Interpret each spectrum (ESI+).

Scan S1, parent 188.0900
strong (>30%): 128.069 [C6H10NO2+ loss of C2H4O2]
medium (5-30%): 126.054 [C6H8NO2+ loss of C2H6O2] 128.984 129.053 [C6H9O3+ loss of C2H5NO] 146.080 [C6H12NO3+ loss of C2H2O] 146.995 152.069 [C8H10NO2+ loss of 2 H2O] 170.079 [C8H12NO3+ loss of H2O] 188.090 [C8H14NO4+ precursor]
weak (<5%): 124.074 142.085 146.972 164.983 170.115
ID: Composition C8H14NO4+; not identified further. RT = 1.1 min

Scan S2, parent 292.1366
strong (>30%): 274.126 [C12H20NO6+ loss of H2O] 292.135 [C12H22NO7+ precursor]
medium (5-30%): 126.054 [C6H8NO2+ loss of C6H14O5] 130.085 [C6H12NO2+ loss of C6H10O5] 138.053 [C7H8NO2+ loss of C5H14O5] 139.037 [C7H7O3+ loss of C5H15NO4] 144.064 [C6H10NO3+ loss of C6H12O4] 161.090 182.079 [C9H12NO3+ loss of C3H10O4] 190.106 [C8H16NO4+ loss of C4H6O3] 242.099 [C11H16NO5+ loss of CH6O2] 256.115 [C12H18NO5+ loss of 2 H2O] 260.111 [C11H18NO6+ loss of CH4O] 274.106
ID: Tentative composition C12H22NO7+. RT = 1.1 min

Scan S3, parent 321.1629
strong (>30%): 321.162 [C13H25N2O7+ precursor]
medium (5-30%): 134.059 [C8H8NO+ loss of C5H17NO6] 148.037 [C8H6NO2+ loss of C5H19NO5] 152.069 [C8H10NO2+ loss of C5H15NO5] 193.095 [C10H13N2O2+ loss of C3H12O5] 194.079 [C10H12NO3+ loss of C3H13NO4] 212.089 [C10H14NO4+ loss of C3H11NO3] 235.106 [C12H15N2O3+ loss of CH10O4] 253.116 [C12H17N2O4+ loss of CH8O3] 271.126 [C12H19N2O5+ loss of CH6O2] 285.141 [C13H21N2O5+ loss of 2 H2O] 289.136 [C12H21N2O6+ loss of CH4O] 303.094 303.152 [C13H23N2O6+ loss of H2O]
ID: Tentative composition C13H25N2O7+. RT = 1.1 min

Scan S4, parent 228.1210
strong (>30%): 122.095 [C8H12N+ loss of C3H6O4] 168.100 [C9H14NO2+ loss of C2H4O2] 228.121 [C11H18NO4+ precursor]
medium (5-30%): 123.079 [C8H11O+ loss of C3H7NO3] 126.054 [C6H8NO2+ loss of C5H10O2] 150.090 [C9H12NO+ loss of C2H6O3] 163.938 181.949 182.116 [C10H16NO2+ loss of CH2O2] 196.094 [C10H14NO3+ loss of CH4O] 210.110 [C11H16NO3+ loss of H2O]
weak (<5%): 158.995 186.954 210.146
ID: Ion C11H18NO4+, likely [M+H]+ of C11H17NO4; structure open. RT = 1.2 min

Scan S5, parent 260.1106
strong (>30%): 214.105 [C10H16NO4+ loss of CH2O2] 260.110 [C11H18NO6+ precursor]
medium (5-30%): 152.069 [C8H10NO2+ loss of C3H8O4] 154.085 [C8H12NO2+ loss of C3H6O4] 160.095 [C7H14NO3+ loss of C4H4O3] 164.069 [C9H10NO2+ loss of C2H8O4] 182.079 [C9H12NO3+ loss of C2H6O3] 186.074 [C8H12NO4+ loss of C3H6O2] 200.090 [C9H14NO4+ loss of C2H4O2] 212.089 [C10H14NO4+ loss of CH4O2] 224.089 [C11H14NO4+ loss of 2 H2O]
weak (<5%): 150.053 [C8H8NO2+ loss of C3H10O4] 168.064 [C8H10NO3+ loss of C3H8O3] 242.100 [C11H16NO5+ loss of H2O]
ID: Ion C11H18NO6+, likely [M+H]+ of C11H17NO6; structure open. Likely class: Carboxylic acids and derivatives. RT = 1.3 min

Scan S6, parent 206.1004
strong (>30%): 156.064 [C7H10NO3+ loss of CH6O2]
medium (5-30%): 126.054 [C6H8NO2+ loss of C2H8O3] 128.069 [C6H10NO2+ loss of C2H6O3] 132.100 [C6H14NO2+ loss of C2H2O3] 136.060 142.085 [C7H12NO2+ loss of CH2O2 + H2O] 143.991 146.095 156.100 160.110 174.074 [C7H12NO4+ loss of CH4O] 174.111 183.005 188.105
ID: Ion C8H16NO5+, likely [M+H]+ of C8H15NO5; structure open. RT = 1.3 min

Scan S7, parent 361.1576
strong (>30%): 361.157 [C15H25N2O8+ precursor]
medium (5-30%): 269.110 [C12H17N2O5+ loss of C3H8O3] 296.097 [C13H16N2O6+•] 328.123 [C14H20N2O7+•] 346.133 [C14H22N2O8+•]
weak (<5%): 237.085 244.103 [C10H16N2O5+•] 268.103 [C12H16N2O5+•] 293.111 [C14H17N2O5+ loss of CH8O3] 297.106 [C13H17N2O6+ loss of C2H8O2] 301.138 315.117 331.147 [C14H23N2O7+ loss of CH2O] 343.149
ID: Ion C15H25N2O8+, likely [M+H]+ of C15H24N2O8; structure open. Likely class: Carboxylic acids and derivatives. RT = 1.3 min

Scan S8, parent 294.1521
strong (>30%): 144.064 [C6H10NO3+ loss of C6H14O4] 244.115 [C11H18NO5+ loss of CH6O2] 262.126 [C11H20NO6+ loss of CH4O] 294.150 [C12H24NO7+ precursor]
medium (5-30%): 120.080 [C8H10N+ loss of C4H14O7] 126.054 [C6H8NO2+ loss of C6H16O5] 129.101 134.059 [C8H8NO+ loss of C4H16O6] 138.053 [C7H8NO2+ loss of C5H16O5] 147.075 184.095 [C9H14NO3+ loss of C3H10O4] 196.095 [C10H14NO3+ loss of C2H10O4] 226.105 [C11H16NO4+ loss of CH8O3] 276.143
ID: Ion C12H24NO7+, likely [M+H]+ of C12H23NO7; structure open. RT = 1.4 min

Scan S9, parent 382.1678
strong (>30%): 126.054 [C6H8NO2+] 138.053 [C7H8NO2+] 144.064 [C6H10NO3+] 168.064 [C8H10NO3+] 186.074 [C8H12NO4+ loss of C7H16O6] 204.084 [C8H14NO5+ loss of C7H14O5]
medium (5-30%): 160.095 [C7H14NO3+] 170.079 [C8H12NO3+] 174.111 [C8H16NO3+] 190.105 [C8H16NO4+ loss of C7H12O6] 218.100 [C9H16NO5+ loss of C6H12O5] 332.131 [C14H22NO8+ loss of CH6O2] 364.101 365.131
ID: Ion C15H28NO10+, likely [M+H]+ of C15H27NO10; structure open. Likely class: Organooxygen compounds. RT = 1.4 min

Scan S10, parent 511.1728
strong (>30%): 493.161 [C19H20F3N10O3+ loss of H2O] 511.171 [C19H22F3N10O4+ precursor]
medium (5-30%): 131.032 [C5H7O4+] 165.089 [C10H13O2+] 181.048 [C9H9O4+] 199.058 215.063 217.068 231.084 233.073 243.084 261.094 287.109 475.151 [C19H18F3N10O2+ loss of 2 H2O]
ID: C19H22F3N10O4+ fits the precursor and fragments; [M+H]+ of C19H21F3N10O4. Structure not assigned. RT = 1.5 min

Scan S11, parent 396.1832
strong (>30%): 138.054 [C7H8NO2+] 168.064 [C8H10NO3+] 218.100 [C9H16NO5+ loss of C7H14O5]
medium (5-30%): 126.054 [C6H8NO2+] 140.069 [C7H10NO2+] 148.032 158.080 [C7H12NO3+] 170.080 [C8H12NO3+] 186.074 [C8H12NO4+] 188.089 [C8H14NO4+] 200.090 [C9H14NO4+ loss of C7H16O6] 204.084 [C8H14NO5+ loss of C8H16O5] 378.125 379.110
ID: Ion C16H30NO10+, likely [M+H]+ of C16H29NO10; structure open. Likely class: Organooxygen compounds. RT = 1.5 min

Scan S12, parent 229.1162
strong (>30%): 127.085 [C6H11N2O+ loss of C4H6O3] 128.069 [C6H10NO2+ loss of C4H7NO2] 151.085 [C8H11N2O+ loss of C2H6O3] 152.069 [C8H10NO2+ loss of C2H7NO2] 169.095 [C8H13N2O2+ loss of C2H4O2] 211.105 [C10H15N2O3+ loss of H2O]
medium (5-30%): 133.100 135.054 [C7H7N2O+ loss of C3H10O3] 153.064 [C7H9N2O2+ loss of C3H8O2] 155.079 [C7H11N2O2+ loss of C3H6O2] 169.103 183.110 [C9H15N2O2+ loss of CH2O2] 187.106 [C8H15N2O3+ loss of C2H2O] 229.115 [C10H17N2O4+ precursor]
ID: Composition C10H17N2O4+; not identified further. RT = 1.5 min

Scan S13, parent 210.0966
strong (>30%): 195.073 [C7H9N5O2+•] 210.096 [C8H12N5O2+ precursor]
medium (5-30%): 126.065 [C5H8N3O+ loss of C3H4N2O] 182.079 192.100
weak (<5%): 148.037 150.053 150.090 150.098 154.059 [C6H8N3O2+ loss of C2H4N2] 160.074 164.105 178.084 192.136
ID: Ion C8H12N5O2+, likely [M+H]+ of C8H11N5O2; structure open. RT = 1.5 min

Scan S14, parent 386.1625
strong (>30%): 155.032 [C7H7O4+] 173.043 [C7H9O5+]
medium (5-30%): 127.038 [C6H7O3+] 129.053 [C6H9O3+] 131.033 [C5H7O4+] 141.017 [C6H5O4+] 145.048 [C6H9O4+] 148.035 159.027 [C6H7O5+] 191.053 [C7H11O6+ loss of C7H17NO5] 363.025 368.093
weak (<5%): 301.089 [C13H17O8+ loss of CH11NO3] 351.105
ID: Ion C14H28NO11+, likely [M+NH4]+ of C14H24O11; structure open. Likely class: Organooxygen compounds. RT = 1.5 min

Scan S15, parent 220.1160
strong (>30%): 120.056 [C8H8O+•] 128.069 [C6H10NO2+ loss of C3H8O3] 170.079 [C8H12NO3+ loss of CH6O2] 174.090 188.090 [C8H14NO4+ loss of CH4O]
medium (5-30%): 123.115 126.054 [C6H8NO2+ loss of C3H10O3] 146.080 [C6H12NO3+ loss of C3H6O2] 152.069 [C8H10NO2+ loss of CH8O3] 156.100 [C8H14NO2+ loss of CH2O2 + H2O] 160.110 174.126 175.085 202.121
ID: Ion C9H18NO5+, likely [M+H]+ of C9H17NO5; structure open. RT = 1.6 min

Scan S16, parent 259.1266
strong (>30%): 130.085 [C6H12NO2+ loss of C5H7NO3] 242.100 [C11H16NO5+ loss of NH3]
medium (5-30%): 130.049 [C5H8NO3+ loss of C6H11NO2] 194.938 212.949 217.954 241.115 [C11H17N2O4+ loss of H2O] 259.127 [C11H19N2O5+ precursor]
weak (<5%): 138.053 166.944 170.025 182.080 184.954 213.121
ID: Ion C11H19N2O5+, likely [M+H]+ of C11H18N2O5; structure open. Likely class: Carboxylic acids and derivatives. RT = 1.6 min

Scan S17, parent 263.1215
strong (>30%): 144.064 [C6H10NO3+ loss of C4H9NO3] 176.090 [C7H14NO4+ loss of C3H5NO2] 245.089
medium (5-30%): 158.079 [C7H12NO3+ loss of C3H7NO3] 159.063 [C7H11O4+ loss of C3H8N2O2] 184.058 [C8H10NO4+ loss of C2H9NO2] 201.100 203.101 [C8H15N2O4+ loss of C2H4O2] 217.094 217.130 219.147 231.095 [C9H15N2O5+ loss of CH4O] 245.053 245.125
ID: Ion C10H19N2O6+, likely [M+H]+ of C10H18N2O6; structure open. Likely class: Carboxylic acids and derivatives. RT = 1.6 min.
Possible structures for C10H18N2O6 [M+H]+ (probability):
  0.16 COC(=O)CCC(NC(=O)C(N)CO)C(=O)OC (in silico)
  0.84 not listed

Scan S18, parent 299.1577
strong (>30%): 299.157 [C14H23N2O5+ precursor]
medium (5-30%): 185.090 [C8H13N2O3+ loss of C6H10O2] 255.095 [C11H15N2O5+ loss of C3H8] 284.134 [C13H20N2O5+•]
weak (<5%): 193.095 [C10H13N2O2+ loss of C4H10O3] 224.113 [C11H16N2O3+•] 225.121 [C11H17N2O3+ loss of C3H6O2] 245.137 251.136 [C13H19N2O3+ loss of CH4O2] 253.116 [C12H17N2O4+ loss of C2H6O] 276.136 281.110 281.145 285.139
ID: Ion C14H23N2O5+, likely [M+H]+ of C14H22N2O5; structure open. RT = 1.6 min

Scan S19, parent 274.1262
strong (>30%): 274.125 [C12H20NO6+ precursor]
medium (5-30%): 152.069 [C8H10NO2+ loss of C4H10O4] 154.084 [C8H12NO2+ loss of C4H8O4] 182.079 [C9H12NO3+ loss of C3H8O3] 194.938 200.090 [C9H14NO4+ loss of C3H6O2] 228.121 [C11H18NO4+ loss of CH2O2] 238.105 [C12H16NO4+ loss of 2 H2O] 256.115 [C12H18NO5+ loss of H2O]
weak (<5%): 164.069 [C9H10NO2+ loss of C3H10O4] 196.094 [C10H14NO3+ loss of C2H6O3] 212.949 223.082 [C11H13NO4+•] 259.102 [C11H17NO6+•]
ID: Ion C12H20NO6+, likely [M+H]+ of C12H19NO6; structure open. Likely class: Carboxylic acids and derivatives. RT = 1.6 min

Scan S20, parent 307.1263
strong (>30%): 289.115 [C15H17N2O4+ loss of H2O] 307.125 [C15H19N2O5+ precursor]
medium (5-30%): 245.126 [C14H17N2O2+ loss of CH2O3] 261.121 [C14H17N2O3+ loss of CH2O2]
weak (<5%): 148.031 148.038 [C8H6NO2+ loss of C7H13NO3] 229.094 [C13H13N2O2+ loss of C2H6O3] 243.111 [C14H15N2O2+ loss of CH2O2 + H2O] 247.104 [C13H15N2O3+ loss of C2H4O2] 261.085 [C13H13N2O4+ loss of C2H6O] 263.136 [C14H19N2O3+ loss of CO2] 271.105 [C15H15N2O3+ loss of 2 H2O] 289.079 289.152
ID: Composition C15H19N2O5+; not identified further. RT = 1.6 min

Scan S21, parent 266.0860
strong (>30%): 136.060 [C5H6N5+ loss of C5H6O4] 188.055 [C8H6N5O+ loss of C2H6O3] 220.081 [C9H10N5O2+ loss of CH2O2] 266.086 [C10H12N5O4+ precursor]
medium (5-30%): 160.060 [C7H6N5+ loss of C3H6O4] 192.049 [C7H6N5O2+ loss of C3H6O2] 234.060 [C9H8N5O3+ loss of CH4O] 248.089
weak (<5%): 148.060 [C6H6N5+ loss of C4H6O4] 162.076 180.136 248.109 248.125 248.161
ID: Ion C10H12N5O4+, likely [M+H]+ of C10H11N5O4; structure open. Likely class: Carboxylic acids and derivatives. RT = 1.6 min.
Possible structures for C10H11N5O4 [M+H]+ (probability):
  0.10 COC(=O)CC(Nc1ncnc2nc[nH]c12)C(=O)O (in silico)
  0.04 2-(7H-purin-6-ylamino)pentanedioic acid, O=C(O)CCC(Nc1ncnc2nc[nH]c12)C(=O)O
  0.86 not listed

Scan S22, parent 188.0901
strong (>30%): 126.054 [C6H8NO2+ loss of C2H6O2] 128.069 [C6H10NO2+ loss of C2H4O2] 170.079 [C8H12NO3+ loss of H2O]
medium (5-30%): 152.069 [C8H10NO2+ loss of 2 H2O] 188.089 [C8H14NO4+ precursor]
weak (<5%): 124.074 129.053 142.085 144.101 146.080 156.064 160.074 170.116 170.152
ID: Ion C8H14NO4+, likely [M+H]+ of C8H13NO4; structure open. RT = 1.7 min

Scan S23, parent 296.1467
strong (>30%): 296.146 [C15H22NO5+ precursor]
medium (5-30%): 178.084 [C10H12NO2+ loss of C5H10O3] 187.058 [C8H11O5+ loss of C7H11N] 194.115 [C11H16NO2+ loss of C4H6O3] 236.125 [C13H18NO3+ loss of C2H4O2] 238.105 [C12H16NO4+ loss of C3H6O]
weak (<5%): 127.038 [C6H7O3+ loss of C9H15NO2] 149.094 [C10H13O+ loss of C5H9NO4] 151.074 [C9H11O2+ loss of C6H11NO3] 160.074 [C10H10NO+ loss of C5H12O4] 218.115 [C13H16NO2+ loss of C2H6O3] 219.084 254.135 [C13H20NO4+ loss of C2H2O] 278.098
ID: Composition C15H22NO5+; not identified further. RT = 1.7 min

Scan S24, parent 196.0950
strong (>30%): 136.074 [C8H10NO+ tyrosine immonium] 137.058 [C8H9O2+ loss of C2H5NO]
medium (5-30%): 147.043 [C9H7O2+ loss of CH7NO] 179.068 [C10H11O3+ loss of NH3] 196.095 [C10H14NO3+ precursor]
weak (<5%): 150.090 151.074 [C9H11O2+ loss of CH3NO] 164.069 178.084 182.043
ID: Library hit: Tyrosine methyl ester; C10H13NO3; [M+H]+; COC(=O)C(N)Cc1ccc(O)cc1. Belongs to Organic acids and derivatives / Carboxylic acids and derivatives. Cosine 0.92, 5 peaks. RT = 1.7 min

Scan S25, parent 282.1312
strong (>30%): 282.131 [C14H20NO5+ precursor]
medium (5-30%): 149.095 [C10H13O+ loss of C4H7NO4] 151.074 [C9H11O2+ loss of C5H9NO3] 178.084 [C10H12NO2+ loss of C4H8O3] 194.115 [C11H16NO2+ loss of C3H4O3] 224.089 [C11H14NO4+ loss of C3H6O] 236.126 [C13H18NO3+ loss of CH2O2] 240.120 [C12H18NO4+ loss of C2H2O] 246.129 264.120 [C14H18NO4+ loss of H2O] 264.139
weak (<5%): 191.105 [C12H15O2+ loss of C2H5NO3] 222.110 [C12H16NO3+ loss of C2H4O2] 264.157
ID: Ion C14H20NO5+, likely [M+H]+ of C14H19NO5; structure open. RT = 1.7 min.
Possible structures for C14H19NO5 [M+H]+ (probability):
  0.22 CC(=O)C=CC=C(C)C1CNC(C(=O)O)C1CC(=O)O (in silico)
  0.78 not listed

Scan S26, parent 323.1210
strong (>30%): 323.121 [C15H19N2O6+ precursor]
medium (5-30%): 138.054 [C7H8NO2+ loss of C8H11NO4] 139.057 259.106 [C14H15N2O3+ loss of CH2O2 + H2O] 261.120 [C14H17N2O3+ loss of CH2O3] 263.099 [C13H15N2O4+ loss of C2H4O2] 277.115 [C14H17N2O4+ loss of CH2O2] 287.100 [C15H15N2O4+ loss of 2 H2O] 291.095 [C14H15N2O5+ loss of CH4O] 305.111 [C15H17N2O5+ loss of H2O] 305.147 306.093 [C15H16NO6+ loss of NH3]
weak (<5%): 260.089 [C14H14NO4+ loss of CH5NO2] 279.130 [C14H19N2O4+ loss of CO2]
ID: Composition C15H19N2O6+; not identified further. RT = 1.7 min

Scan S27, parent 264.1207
strong (>30%): 246.110 [C14H16NO3+ loss of H2O] 264.120 [C14H18NO4+ precursor]
medium (5-30%): 126.054 [C6H8NO2+ loss of C8H10O2] 154.048 [C7H8NO3+ loss of C7H10O] 169.048 [C8H9O4+ loss of C6H9N] 172.059 [C7H10NO4+ loss of C7H8] 196.058 [C9H10NO4+ loss of C5H8] 218.115 [C13H16NO2+ loss of CH2O2] 228.100 [C14H14NO2+ loss of 2 H2O]
weak (<5%): 137.022 [C7H5O3+ loss of C7H13NO] 203.092 [C12H13NO2+•] 214.068 232.115 246.146
ID: Composition C14H18NO4+; not identified further. RT = 1.8 min

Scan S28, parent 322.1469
strong (>30%): 138.054 [C7H8NO2+ loss of C6H16O6]
medium (5-30%): 126.054 [C6H8NO2+ loss of C7H16O6] 144.064 [C6H10NO3+ loss of C7H14O5] 168.064 [C8H10NO3+ loss of C5H14O5] 186.074 [C8H12NO4+ loss of C5H12O4] 290.121 [C12H20NO7+ loss of CH4O] 304.115 304.152 305.111
weak (<5%): 272.110 277.116 281.110 304.130 304.188
ID: Ion C13H24NO8+, likely [M+H]+ of C13H23NO8; structure open. Likely class: Organooxygen compounds. RT = 1.8 min.
Possible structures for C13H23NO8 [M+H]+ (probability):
  0.30 COC(=O)C(C)OC1C(O)C(CO)OC(OC)C1NC(C)=O
  0.03 CC(=O)NC1C(OCCCCC(=O)O)OC(CO)C(O)C1O
  0.67 not listed

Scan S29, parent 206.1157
strong (>30%): 206.115 [C12H16NO2+ precursor]
medium (5-30%): 145.087 [C10H11N+•] 160.110 [C11H14N+ loss of CH2O2] 178.048 188.105 [C12H14NO+ loss of H2O]
weak (<5%): 131.072 [C9H9N+•] 132.079 [C9H10N+ loss of C3H6O2] 136.074 [C8H10NO+ loss of C4H6O] 146.095 [C10H12N+ loss of C2H4O2] 161.044 162.090 [C10H12NO+ loss of C2H4O] 163.060 178.121 [C11H16NO+ loss of CO] 188.141
ID: Composition C12H16NO2+; not identified further. RT = 1.8 min

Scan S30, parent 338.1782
strong (>30%): 130.085 [C6H12NO2+] 146.080 [C6H12NO3+ loss of C8H16O5] 160.095 [C7H14NO3+ loss of C7H14O5] 306.152 [C13H24NO7+ loss of CH4O]
medium (5-30%): 128.069 [C6H10NO2+] 142.085 [C7H12NO2+ loss of C7H16O6] 172.095 [C8H14NO3+ loss of C6H14O5] 204.121 [C9H18NO4+ loss of C5H10O4] 274.125 [C12H20NO6+ loss of C2H8O2] 288.141 [C13H22NO6+ loss of CH6O2] 320.106 320.126 321.105 338.176 [C14H28NO8+ precursor]
ID: Ion C14H28NO8+, likely [M+H]+ of C14H27NO8; structure open. Likely class: Organooxygen compounds. RT = 1.8 min

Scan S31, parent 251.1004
strong (>30%): 146.058 [C9H8NO+ loss of C3H7NO3] 251.100 [C12H15N2O4+ precursor]
medium (5-30%): 189.137 191.079 [C10H11N2O2+ loss of C2H4O2] 233.089 [C12H13N2O3+ loss of H2O] 233.126
weak (<5%): 151.085 173.069 201.100 205.131 215.079 216.063 219.074 219.110
ID: Composition C12H15N2O4+; not identified further. RT = 1.8 min

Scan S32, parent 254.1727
strong (>30%): 254.172 [C14H24NO3+ precursor]
medium (5-30%): 168.137 [C10H18NO+ loss of C4H6O2] 236.089 236.162 [C14H22NO2+ loss of H2O]
weak (<5%): 151.049 176.069 180.136 [C11H18NO+ loss of C3H6O2] 186.110 [C9H16NO3+ loss of C5H8] 194.079 194.115 [C11H16NO2+ loss of C3H8O] 198.079 208.095 208.131 [C12H18NO2+ loss of C2H6O] 236.125
ID: Composition C14H24NO3+; not identified further. RT = 1.8 min

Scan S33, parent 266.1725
strong (>30%): 266.172 [C15H24NO3+ precursor]
weak (<5%): 127.038 [C6H7O3+ loss of C9H17N] 164.142 [C11H18N+ loss of C4H6O3] 180.136 [C11H18NO+ loss of C4H6O2] 198.110 [C10H16NO3+ loss of C5H8] 206.115 [C12H16NO2+ loss of C3H8O] 220.094 220.131 [C13H18NO2+ loss of C2H6O] 222.183 [C14H24NO+ loss of CO2] 234.110 248.088 248.125 248.161 [C15H22NO2+ loss of H2O] 249.120
ID: Composition C15H24NO3+; not identified further. RT = 1.8 min

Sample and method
Listed for the study as a whole: Synechococcus, environmental samples
MS platform: Orbitrap Fusion
Preparation in this study: Solid-phase extraction (PPL) of marine DOM; LC-MS/MS in positive mode on an Orbitrap Fusion.
Material: algal extract diluted in marine DOM
Method: positive mode MS2, Orbitrap Fusion
Title: DOM Interlab-LCMS 2021 - lab20
